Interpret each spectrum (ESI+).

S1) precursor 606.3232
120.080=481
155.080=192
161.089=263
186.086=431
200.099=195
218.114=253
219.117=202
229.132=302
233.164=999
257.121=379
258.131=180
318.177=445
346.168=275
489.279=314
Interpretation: Likely formula C28H43N7O8 ([M+H]+, ion C28H44N7O8+). Class: Polypeptides. tR 198 s.
Assigned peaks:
120.080 = C8H10N+
155.080 = C7H11N2O2+
186.086 = C7H12N3O3+
218.114 = C9H12N7+
229.132 = C14H17N2O+
233.164 = C14H21N2O+
318.177 = C12H24N5O5+
489.279 = C24H37N6O5+

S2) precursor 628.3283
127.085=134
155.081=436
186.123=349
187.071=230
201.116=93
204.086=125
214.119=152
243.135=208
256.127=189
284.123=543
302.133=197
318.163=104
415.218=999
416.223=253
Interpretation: Likely formula C27H45N7O10 ([M+H]+, ion C27H46N7O10+). tR 199 s.
Structure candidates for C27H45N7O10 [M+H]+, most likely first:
CCC(C)C(NC(=O)C(CCC(=O)O)NC(=O)CNC(=O)C1CCCN1C(=O)C(NC(=O)C(N)CC(N)=O)C(C)C)C(=O)O (in silico) 8%
CC(C)CC(NC(=O)C(CCC(=O)O)NC(=O)CNC(=O)C1CCCN1C(=O)C(NC(=O)C(N)CC(N)=O)C(C)C)C(=O)O (in silico) 3%
other 89%
Assigned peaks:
127.085 = C6H11N2O+
155.081 = C7H11N2O2+
186.123 = C8H16N3O2+
187.071 = C7H11N2O4+
204.086 = C8H14NO5+
243.135 = C14H17N3O+•
302.133 = C12H20N3O6+
415.218 = C18H31N4O7+

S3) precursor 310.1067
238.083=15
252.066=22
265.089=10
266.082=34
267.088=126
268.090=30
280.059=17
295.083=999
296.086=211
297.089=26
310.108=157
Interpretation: Likely formula C18H15NO4 ([M+H]+, ion C18H16NO4+). tR 220 s.
Assigned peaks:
267.088 = C16H13NO3+•
295.083 = C17H13NO4+•
310.108 = C18H16NO4+ (precursor)

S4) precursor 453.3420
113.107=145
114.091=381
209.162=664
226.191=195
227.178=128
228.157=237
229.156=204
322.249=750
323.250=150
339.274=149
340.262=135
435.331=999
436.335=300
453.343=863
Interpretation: The ion is C24H45N4O4+. tR 227 s.
Assigned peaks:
113.107 = C6H13N2+
114.091 = C6H12NO+
226.191 = C12H24N3O+
227.178 = C17H23+
229.156 = C14H19N3+•
339.274 = C18H35N4O2+
340.262 = C23H34NO+
435.331 = C24H43N4O3+
453.343 = C24H45N4O4+ (precursor)

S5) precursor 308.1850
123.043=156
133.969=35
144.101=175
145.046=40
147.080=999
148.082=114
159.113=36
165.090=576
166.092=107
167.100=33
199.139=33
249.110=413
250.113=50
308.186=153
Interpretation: The ion is C17H26NO4+. tR 299 s.
Structure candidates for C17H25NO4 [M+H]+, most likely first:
CC(C)c1ccc(C(=O)OC(CC(=O)[O-])C[N+](C)(C)C)cc1 (in silico) 7%
CCCc1ccc(C(=O)OC(CC(=O)[O-])C[N+](C)(C)C)cc1 (in silico) 3%
other 90%
Assigned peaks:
123.043 = C7H7O2+
144.101 = C7H14NO2+
147.080 = C10H11O+
165.090 = C10H13O2+
249.110 = C14H17O4+
308.186 = C17H26NO4+ (precursor)

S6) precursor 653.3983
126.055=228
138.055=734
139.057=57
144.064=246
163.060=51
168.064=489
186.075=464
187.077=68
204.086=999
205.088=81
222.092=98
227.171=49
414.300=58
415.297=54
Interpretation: Likely formula C34H56N2O10 ([M+H]+, ion C34H57N2O10+). tR 336 s.
Structure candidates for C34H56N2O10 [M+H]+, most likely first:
CC(=O)NC1C(OC2CC3CC(O)CCC3(C)C3CCC4(C)C(C(C)CCC(=O)NCC(=O)O)CCC4C23)OC(CO)C(O)C1O 30%
CC(=O)NC1C(OC2CCC3(C)C(C2)CC(O)C2C3CCC3(C)C(C(C)CCC(=O)NCC(=O)O)CCC23)OC(CO)C(O)C1O 20%
other 50%
Assigned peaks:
126.055 = C6H8NO2+
138.055 = C7H8NO2+
144.064 = C6H10NO3+
163.060 = C6H11O5+
168.064 = C8H10NO3+
186.075 = C8H12NO4+
204.086 = C8H14NO5+
414.300 = C26H40NO3+

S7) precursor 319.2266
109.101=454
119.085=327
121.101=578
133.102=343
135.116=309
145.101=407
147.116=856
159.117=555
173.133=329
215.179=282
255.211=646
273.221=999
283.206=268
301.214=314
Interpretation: Likely formula C20H30O3 ([M+H]+, ion C20H31O3+). Class: Prenol lipids. tR 340 s.
Structure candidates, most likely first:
Isosteviol, CC12CCC3C(CCC4C(C)(C(=O)O)CCCC34C)(CC1=O)C2 as [M+H]+ 23%
Steviol, C=C1CC23CCC4C(C)(C(=O)O)CCCC4(C)C2CCC1(O)C3 as [M+H]+ 12%
C=C1CCC2C(C)(C(=O)O)CCCC2(C)C1CCC(=CCO)CO as [M+H-H2O]+ 8%
other 57%
Assigned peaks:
109.101 = C8H13+
119.085 = C9H11+
121.101 = C9H13+
135.116 = C10H15+
145.101 = C11H13+
147.116 = C11H15+
159.117 = C12H15+
215.179 = C16H23+
273.221 = C19H29O+
283.206 = C20H27O+
301.214 = C20H29O2+

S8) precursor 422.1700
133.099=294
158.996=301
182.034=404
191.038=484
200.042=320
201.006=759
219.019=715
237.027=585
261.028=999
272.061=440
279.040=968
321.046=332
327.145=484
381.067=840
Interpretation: Not annotated. tR 345 s.

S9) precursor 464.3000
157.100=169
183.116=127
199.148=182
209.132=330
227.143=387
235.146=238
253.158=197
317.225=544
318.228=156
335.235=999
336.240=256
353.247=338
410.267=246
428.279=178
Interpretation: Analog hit: glycocholic acid | CC(CCC(=O)NCC(=O)O)C1CCC2C3C(O)CC4CC(O)CCC4(C)C3CC(O)C12C | [M+H]+ | delta -2.0157 | -H2. Likely C26H41NO6, observed as [M+H]+. Treat the relationship as a lead only. tR 354 s.
Assigned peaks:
157.100 = C12H13+
183.116 = C14H15+
199.148 = C15H19+
209.132 = C16H17+
227.143 = C16H19O+
253.158 = C18H21O+
317.225 = C24H29+
335.235 = C24H31O+
353.247 = C24H33O2+
410.267 = C26H36NO3+
428.279 = C26H38NO4+

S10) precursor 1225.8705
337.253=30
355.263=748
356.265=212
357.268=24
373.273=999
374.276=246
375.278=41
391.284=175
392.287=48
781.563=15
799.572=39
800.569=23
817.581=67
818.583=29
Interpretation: No annotation. tR 364 s.

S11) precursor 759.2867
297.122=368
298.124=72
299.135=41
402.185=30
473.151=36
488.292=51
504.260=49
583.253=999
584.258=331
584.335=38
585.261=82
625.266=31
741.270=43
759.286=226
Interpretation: Likely formula C39H42N4O12 ([M+H]+, ion C39H43N4O12+). Class: Tetrapyrroles and derivatives. tR 383 s.
Assigned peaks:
297.122 = C17H17N2O3+
488.292 = C35H38NO+
583.253 = C33H35N4O6+
741.270 = C39H41N4O11+
759.286 = C39H43N4O12+ (precursor)

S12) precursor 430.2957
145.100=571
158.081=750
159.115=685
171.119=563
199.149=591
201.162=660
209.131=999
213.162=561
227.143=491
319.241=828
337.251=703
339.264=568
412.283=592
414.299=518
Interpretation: The ion is C26H40NO4+. Class: Steroids and steroid derivatives. tR 384 s.
Assigned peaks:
145.100 = C11H13+
158.081 = C7H12NO3+
159.115 = C12H15+
201.162 = C15H21+
209.131 = C16H17+
227.143 = C16H19O+
319.241 = C24H31+
337.251 = C24H33O+
412.283 = C26H38NO3+

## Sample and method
Listed for the study as a whole: Homo sapiens, Rattus norvegicus
MS platform: maXis
Preparation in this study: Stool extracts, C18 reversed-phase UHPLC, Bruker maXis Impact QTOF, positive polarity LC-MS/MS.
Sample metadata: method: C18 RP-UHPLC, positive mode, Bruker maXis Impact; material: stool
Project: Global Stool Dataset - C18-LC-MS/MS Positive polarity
Tags: Stool
Accession: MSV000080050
